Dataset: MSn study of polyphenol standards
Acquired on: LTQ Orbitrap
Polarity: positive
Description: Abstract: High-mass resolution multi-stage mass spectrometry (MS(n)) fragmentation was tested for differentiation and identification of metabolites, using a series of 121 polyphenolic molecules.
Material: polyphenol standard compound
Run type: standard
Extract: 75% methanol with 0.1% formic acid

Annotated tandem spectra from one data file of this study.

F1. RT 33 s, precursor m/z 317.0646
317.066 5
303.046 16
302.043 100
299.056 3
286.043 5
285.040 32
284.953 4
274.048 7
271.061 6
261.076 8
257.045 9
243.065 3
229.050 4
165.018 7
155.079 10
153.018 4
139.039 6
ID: The ion is C16H13O7+. Class: Flavonoids. Confidence 1.00.

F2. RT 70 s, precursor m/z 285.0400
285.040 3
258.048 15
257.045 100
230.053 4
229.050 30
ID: The ion is C15H9O6+. Confidence 0.98.

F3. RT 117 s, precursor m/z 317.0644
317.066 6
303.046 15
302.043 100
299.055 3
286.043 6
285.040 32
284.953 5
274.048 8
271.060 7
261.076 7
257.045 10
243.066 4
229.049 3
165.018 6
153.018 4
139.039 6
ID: The ion is C16H13O7+. Class: Flavonoids. Confidence 1.00.

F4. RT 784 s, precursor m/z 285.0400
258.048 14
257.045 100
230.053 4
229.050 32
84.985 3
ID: The ion is C15H9O6+. Confidence 0.98.
